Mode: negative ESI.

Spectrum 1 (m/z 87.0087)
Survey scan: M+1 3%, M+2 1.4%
40.0067 1
41.0033 4 C2HO- (loss of CH2O2)
41.9985 3
43.0189 6 C2H3O- (loss of CO2)
53.9964 1
58.0297 1
59.0138 3 C2H3O2- (loss of CO)
60.9931 2 CHO3- (loss of C2H2)
70.9462 5
87.0087 100 C3H3O3- (precursor)
What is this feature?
Ion formula C3H3O3-; adduct and structure open. Eluted at 2.3 min. Collision energy 30.

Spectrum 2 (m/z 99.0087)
41.9987 16
55.0190 49 C3H3O- (loss of CO2)
60.9931 41 CHO3- (loss of C3H2)
61.9881 16
71.0140 16 C3H3O2- (loss of CO)
72.9931 28 C2HO3- (loss of C2H2)
77.9653 5
80.0255 3
99.0087 100 C4H3O3- (precursor)
What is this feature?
Ion formula C4H3O3-; adduct and structure open. Eluted at 2.2 min. Collision energy 30.

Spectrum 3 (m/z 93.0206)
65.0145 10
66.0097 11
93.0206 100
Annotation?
C3HN4-; most likely C3H2N4 as [M-H]-. No structure assigned. Eluted at 2.3 min. Collision energy 30.
Candidates for C3H2N4 [M-H]-, with the chance of each: 2H-triazole-4-carbonitrile, N#Cc1cn[nH]n1, p=24%; hydrazonomalononitrile, N#CC(C#N)=NN, p=10%; 1H-1,2,4-triazole-5-carbonitrile, N#Cc1ncn[nH]1, p=9%; none of these, p=57%

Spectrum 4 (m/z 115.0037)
41.9984 22
44.0142 9
45.9934 15
61.9884 19
70.0298 16
71.0138 100 C3H3O2- (loss of CO2)
71.0501 12
72.0453 10
98.0247 10
115.0036 28 C4H3O4- (precursor)
Best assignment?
Ion formula C4H3O4-; adduct and structure open. Eluted at 2.2 min. Collision energy 30.

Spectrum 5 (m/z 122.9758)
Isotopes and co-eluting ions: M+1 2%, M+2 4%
41.9985 1
43.0189 2 C2H3O- (loss of SO3)
44.9982 1
59.0138 2 C2H3O2- (loss of O2S)
64.9702 2 HO2S- (loss of C2H2O2)
70.9460 4
79.9574 33
80.9651 1
81.9531 4
94.9808 34 CH3O3S- (loss of CO)
122.9758 100 C2H3O4S- (precursor)
Which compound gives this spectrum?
C2H3O4S-; most likely C2H4O4S as [M-H]-. No structure assigned. Likely class: Organic sulfonic acids and derivatives. Eluted at 2.3 min. Collision energy 30.
Candidates for C2H4O4S [M-H]-, with the chance of each: Sulfoacetaldehyde, O=CCS(=O)(=O)O, p=48%; oxirane-2-sulfonic acid, O=S(=O)(O)C1CO1, p=4%; none of these, p=48%

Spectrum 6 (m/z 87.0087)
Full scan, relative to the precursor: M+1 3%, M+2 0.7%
41.0033 3 C2HO- (loss of CH2O2)
41.9986 1
43.0189 8 C2H3O- (loss of CO2)
59.0139 1 C2H3O2- (loss of CO)
70.9460 1
87.0087 100 C3H3O3- (precursor)
Which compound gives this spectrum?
Ion formula C3H3O3-; adduct and structure open. Eluted at 2.4 min. Collision energy 30.

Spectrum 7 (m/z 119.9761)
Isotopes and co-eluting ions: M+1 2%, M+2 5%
61.9882 2
66.0096 1
79.9573 32
89.9654 3 CNO2S- (loss of CH2O)
93.0205 8
119.9760 100 C2H2NO3S- (precursor)
Annotation?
C2H2NO3S-; most likely C2H3NO3S as [M-H]-. No structure assigned. Eluted at 2.3 min. Collision energy 30.
Candidates for C2H3NO3S [M-H]-, with the chance of each: cyanomethanesulfonic acid, N#CCS(=O)(=O)O, p=42%; N-(oxomethylidene)methanesulfonamide, CS(=O)(=O)N=C=O, p=7%; methyl azanylidynemethanesulfonate, COS(=O)(=O)C#N, p=7%; 1H-azirine-2-sulfonic acid, O=S(=O)(O)C1=CN1, p=4%; none of these, p=40%

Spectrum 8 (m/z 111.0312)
41.0146 21
41.9986 100 CNO- (loss of C2H3N3)
68.0142 19
68.0253 47
69.0099 10 C2HN2O- (loss of CH2N2)
84.0203 8
111.0315 73 C3H3N4O- (precursor)
Identity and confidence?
Ion formula C3H3N4O-; adduct and structure open. Eluted at 2.4 min. Collision energy 30.

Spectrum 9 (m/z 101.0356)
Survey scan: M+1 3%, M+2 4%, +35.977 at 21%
41.9987 17 CNO- (loss of C2H5NO)
73.0407 100 C2H5N2O- (loss of CO)
83.0252 17 C3H3N2O- (loss of H2O)
101.0358 13 C3H5N2O2- (precursor)
Identity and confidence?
C3H5N2O2-; most likely C3H6N2O2 as [M-H]-. No structure assigned. Likely class: Carboxylic acids and derivatives. Eluted at 2.2 min. Collision energy 30.
Candidates for C3H6N2O2 [M-H]-, with the chance of each: 2-formamidoacetamide, NC(=O)CNC=O, p=31%; none of these, p=69%

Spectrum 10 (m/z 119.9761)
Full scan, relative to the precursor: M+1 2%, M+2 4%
61.9884 1
79.9573 31
89.9655 3 CNO2S- (loss of CH2O)
93.0206 4
119.9761 100 C2H2NO3S- (precursor)
What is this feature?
C2H2NO3S-; most likely C2H3NO3S as [M-H]-. No structure assigned. Eluted at 2.3 min. Collision energy 30.
Candidates for C2H3NO3S [M-H]-, with the chance of each: cyanomethanesulfonic acid, N#CCS(=O)(=O)O, p=28%; 1H-azirine-2-sulfonic acid, O=S(=O)(O)C1=CN1, p=3%; none of these, p=69%

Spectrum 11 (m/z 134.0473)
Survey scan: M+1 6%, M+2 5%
65.0143 1 C3HN2- (loss of C2H3N3)
66.0097 12
80.9651 4
92.0252 2 C4H2N3- (loss of CH2N2)
93.0204 5
107.0234 3
107.0365 6 C4H3N4- (loss of HCN)
108.0311 5
134.0471 100 C5H4N5- (precursor)
Identity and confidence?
C5H4N5-; most likely C5H5N5 as [M-H]-. No structure assigned. Eluted at 2.2 min. Collision energy 30.

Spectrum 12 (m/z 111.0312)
41.0146 14
41.9985 100 CNO- (loss of C2H3N3)
68.0141 8
68.0253 33
84.0201 6
111.0314 41 C3H3N4O- (precursor)
Which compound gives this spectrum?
Ion formula C3H3N4O-; adduct and structure open. Eluted at 2.3 min. Collision energy 30.

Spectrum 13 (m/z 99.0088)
41.0033 5 C2HO- (loss of C2H2O2)
41.9985 25
55.0189 52 C3H3O- (loss of CO2)
60.9931 54 CHO3- (loss of C3H2)
61.9883 14
64.9198 5
71.0138 36 C3H3O2- (loss of CO)
72.9930 42 C2HO3- (loss of C2H2)
99.0087 100 C4H3O3- (precursor)
Best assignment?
Ion formula C4H3O3-; adduct and structure open. Eluted at 2.3 min. Collision energy 30.

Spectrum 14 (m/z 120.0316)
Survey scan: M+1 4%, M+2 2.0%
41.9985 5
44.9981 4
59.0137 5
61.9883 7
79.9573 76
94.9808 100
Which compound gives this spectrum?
No confident match or formula. Eluted at 2.2 min. Collision energy 30.

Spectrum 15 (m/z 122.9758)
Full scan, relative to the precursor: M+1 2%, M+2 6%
44.9984 1
59.0139 3 C2H3O2- (loss of O2S)
64.9703 2 HO2S- (loss of C2H2O2)
70.9462 4
79.9574 36
81.9531 2
94.9809 41 CH3O3S- (loss of CO)
122.9759 100 C2H3O4S- (precursor)
What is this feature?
C2H3O4S-; most likely C2H4O4S as [M-H]-. No structure assigned. Likely class: Organic sulfonic acids and derivatives. Eluted at 2.2 min. Collision energy 30.
Candidates for C2H4O4S [M-H]-, with the chance of each: Sulfoacetaldehyde, O=CCS(=O)(=O)O, p=48%; oxirane-2-sulfonic acid, O=S(=O)(O)C1CO1, p=4%; none of these, p=48%

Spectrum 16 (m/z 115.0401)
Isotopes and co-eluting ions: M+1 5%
41.9986 3
58.0299 1
71.0139 6 C3H3O2- (loss of C2H4O)
71.0503 13 C4H7O- (loss of CO2)
87.1001 1
115.0401 100 C5H7O3- (precursor)
What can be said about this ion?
C5H7O3-; most likely C5H8O3 as [M-H]-. No structure assigned. Eluted at 2.4 min. Collision energy 30.
Candidates for C5H8O3 [M-H]-, with the chance of each: Levulinic acid, CC(=O)CCC(=O)O, p=26%; dimethyloxirane-2-carboxylic acid, CC1(C)OC1C(=O)O, p=8%; 2-Hydroxy-3-methylbut-2-enoic acid, CC(C)=C(O)C(=O)O, p=7%; none of these, p=59%

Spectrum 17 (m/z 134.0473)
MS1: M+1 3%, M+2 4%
44.0665 1
65.0146 2 C3HN2- (loss of C2H3N3)
66.0098 15
80.9652 4
92.0253 1 C4H2N3- (loss of CH2N2)
93.0206 7
107.0238 4
107.0361 4 C4H3N4- (loss of HCN)
108.0315 7
130.0579 1
134.0473 100 C5H4N5- (precursor)
What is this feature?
C5H4N5-; most likely C5H5N5 as [M-H]-. No structure assigned. Eluted at 2.3 min. Collision energy 30.

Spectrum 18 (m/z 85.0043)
40.0067 4
40.0193 4
41.0145 6
41.9986 11 CNO- (loss of HNCO)
57.9757 2
57.9935 4 CNO2- (loss of HCN)
85.0044 100 C2HN2O2- (precursor)
Annotation?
Ion formula C2HN2O2-; adduct and structure open. Eluted at 2.2 min. Collision energy 30.

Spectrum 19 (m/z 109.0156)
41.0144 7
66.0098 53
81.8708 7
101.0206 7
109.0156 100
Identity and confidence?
C3HN4O-; most likely C3H2N4O as [M-H]-. No structure assigned. Eluted at 2.4 min. Collision energy 30.

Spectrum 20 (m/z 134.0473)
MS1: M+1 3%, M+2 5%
41.9732 1
66.0098 15
80.9653 4
86.0931 1
92.0254 1 C4H2N3- (loss of CH2N2)
93.0204 5
107.0238 4
107.0360 5 C4H3N4- (loss of HCN)
108.0318 7
134.0472 100 C5H4N5- (precursor)
Which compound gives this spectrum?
C5H4N5-; most likely C5H5N5 as [M-H]-. No structure assigned. Eluted at 2.4 min. Collision energy 30.

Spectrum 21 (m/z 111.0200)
41.0146 14
41.9986 60 CNO- (loss of C3H3NO)
65.9985 3 C3NO- (loss of CH3NO)
67.0302 5 C3H3N2- (loss of CO2)
68.0142 15 C3H2NO- (loss of HNCO)
68.0254 39
69.0095 7 C2HN2O- (loss of C2H2O)
72.9429 5
74.9400 3
83.0139 3
84.0091 4 C3H2NO2- (loss of HCN)
84.0203 11
85.0043 3 C2HN2O2- (loss of C2H2)
111.0201 100 C4H3N2O2- (precursor)
Which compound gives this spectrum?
Ion formula C4H3N2O2-; adduct and structure open. Eluted at 2.4 min. Collision energy 30.

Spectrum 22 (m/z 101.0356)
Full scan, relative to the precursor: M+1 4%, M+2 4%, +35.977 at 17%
41.9985 13 CNO- (loss of C2H5NO)
72.9932 7
73.0407 100 C2H5N2O- (loss of CO)
83.0251 19 C3H3N2O- (loss of H2O)
101.0359 12 C3H5N2O2- (precursor)
Best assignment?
C3H5N2O2-; most likely C3H6N2O2 as [M-H]-. No structure assigned. Likely class: Carboxylic acids and derivatives. Eluted at 2.3 min. Collision energy 30.
Candidates for C3H6N2O2 [M-H]-, with the chance of each: 2-formamidoacetamide, NC(=O)CNC=O, p=31%; none of these, p=69%

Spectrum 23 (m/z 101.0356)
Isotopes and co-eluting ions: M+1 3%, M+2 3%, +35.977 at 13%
41.9985 27 CNO- (loss of C2H5NO)
62.9861 5
72.9932 6
73.0407 100 C2H5N2O- (loss of CO)
83.0252 13 C3H3N2O- (loss of H2O)
90.1228 5
101.0359 15 C3H5N2O2- (precursor)
Which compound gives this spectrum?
Ion formula C3H5N2O2-; adduct and structure open. Eluted at 2.4 min. Collision energy 30.

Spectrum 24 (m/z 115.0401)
41.9987 24
71.0139 96 C3H3O2- (loss of C2H4O)
88.9945 23
115.0403 100 C5H7O3- (precursor)
What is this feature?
C5H7O3-; most likely C5H8O3 as [M-H]-. No structure assigned. Eluted at 2.2 min. Collision energy 30.
Candidates for C5H8O3 [M-H]-, with the chance of each: Hydroxyethyl acrylate, C=CC(=O)OCCO, p=25%; 4-methyloxetane-2-carboxylic acid, CC1CC(C(=O)O)O1, p=7%; 2-Oxopentanoic acid, CCCC(=O)C(=O)O, p=7%; none of these, p=61%

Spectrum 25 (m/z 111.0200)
41.0145 6
41.9985 43 CNO- (loss of C3H3NO)
67.0301 3 C3H3N2- (loss of CO2)
68.0141 6 C3H2NO- (loss of HNCO)
68.0254 13
69.0094 3 C2HN2O- (loss of C2H2O)
72.9430 2
84.0089 2 C3H2NO2- (loss of HCN)
84.0202 5
111.0200 100 C4H3N2O2- (precursor)
Identity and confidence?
C4H3N2O2-; most likely C4H4N2O2 as [M-H]-. No structure assigned. Eluted at 2.2 min. Collision energy 30.
Candidates for C4H4N2O2 [M-H]-, with the chance of each: Uracil, O=c1cc[nH]c(=O)[nH]1, p=19%; 4-hydroxy-1H-pyrimidin-6-one, O=c1cc(O)nc[nH]1, p=11%; none of these, p=70%

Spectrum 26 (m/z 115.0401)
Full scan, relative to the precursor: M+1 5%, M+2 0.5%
41.9985 6
71.0140 6 C3H3O2- (loss of C2H4O)
71.0500 16 C4H7O- (loss of CO2)
87.0450 4 C4H7O2- (loss of CO)
115.0400 100 C5H7O3- (precursor)
What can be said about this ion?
C5H7O3-; most likely C5H8O3 as [M-H]-. No structure assigned. Eluted at 2.3 min. Collision energy 30.
Candidates for C5H8O3 [M-H]-, with the chance of each: dimethyloxirane-2-carboxylic acid, CC1(C)OC1C(=O)O, p=15%; Levulinic acid, CC(=O)CCC(=O)O, p=9%; 4-hydroxypent-2-enoic acid, CC(O)C=CC(=O)O, p=7%; 2-Oxopentanoic acid, CCCC(=O)C(=O)O, p=7%; 2-Methylacetoacetic acid, CC(=O)C(C)C(=O)O, p=5%; none of these, p=57%

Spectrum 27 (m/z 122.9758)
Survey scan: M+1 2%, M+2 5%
59.0138 2 C2H3O2- (loss of O2S)
64.9704 3 HO2S- (loss of C2H2O2)
70.9461 7
79.9574 33
80.9652 1
81.9532 3
94.9809 36 CH3O3S- (loss of CO)
95.0139 1
122.9759 100 C2H3O4S- (precursor)
Which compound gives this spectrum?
C2H3O4S-; most likely C2H4O4S as [M-H]-. No structure assigned. Likely class: Organic sulfonic acids and derivatives. Eluted at 2.4 min. Collision energy 30.
Candidates for C2H4O4S [M-H]-, with the chance of each: Sulfoacetaldehyde, O=CCS(=O)(=O)O, p=48%; oxirane-2-sulfonic acid, O=S(=O)(O)C1CO1, p=4%; none of these, p=48%

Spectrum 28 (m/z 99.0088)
43.9814 38
55.0188 58 C3H3O- (loss of CO2)
60.9933 69 CHO3- (loss of C3H2)
72.9930 55 C2HO3- (loss of C2H2)
88.9743 35
96.0085 38
99.0088 100 C4H3O3- (precursor)
Best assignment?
C4H3O3-; most likely C4H4O3 as [M-H]-. No structure assigned. Eluted at 2.4 min. Collision energy 30.
Candidates for C4H4O3 [M-H]-, with the chance of each: Succinic anhydride, O=C1CCC(=O)O1, p=27%; 2H-oxete-2-carboxylic acid, O=C(O)C1C=CO1, p=6%; none of these, p=67%

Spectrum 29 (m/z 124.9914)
41.9985 15
44.9985 6 CHO2- (loss of CH4O2S)
70.9462 25
72.9431 27
79.9574 11
81.9534 10
82.0296 8
94.9810 19 CH3O3S- (loss of CH2O)
95.9522 47
96.9601 55 HO4S- (loss of C2H4)
96.9768 14
97.0403 10
98.0360 8
124.9912 100 C2H5O4S- (precursor)
What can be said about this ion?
C2H5O4S-; most likely C2H6O4S as [M-H]-. No structure assigned. Eluted at 2.3 min. Collision energy 30.
Candidates for C2H6O4S [M-H]-, with the chance of each: Ethyl sulfate, CCOS(=O)(=O)O, p=13%; Isethionic acid, O=S(=O)(O)CCO, p=4%; none of these, p=83%

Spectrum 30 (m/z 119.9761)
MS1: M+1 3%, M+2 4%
61.9883 1
66.0099 1
79.9573 31
89.9655 3 CNO2S- (loss of CH2O)
93.0207 6
119.9761 100 C2H2NO3S- (precursor)
Which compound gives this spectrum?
C2H2NO3S-; most likely C2H3NO3S as [M-H]-. No structure assigned. Eluted at 2.4 min. Collision energy 30.
Candidates for C2H3NO3S [M-H]-, with the chance of each: cyanomethanesulfonic acid, N#CCS(=O)(=O)O, p=42%; N-(oxomethylidene)methanesulfonamide, CS(=O)(=O)N=C=O, p=7%; methyl azanylidynemethanesulfonate, COS(=O)(=O)C#N, p=7%; 1H-azirine-2-sulfonic acid, O=S(=O)(O)C1=CN1, p=4%; none of these, p=40%

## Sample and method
Mass spectrometer: Thermo Orbitrap Exploris 120
Sample metadata: run type: pooled QC; material: Tumor cells; chromatography: HILIC; ACQUITY UPLC BEH Amide (150 x 2.1 mm, 1.7 μm)
Dataset: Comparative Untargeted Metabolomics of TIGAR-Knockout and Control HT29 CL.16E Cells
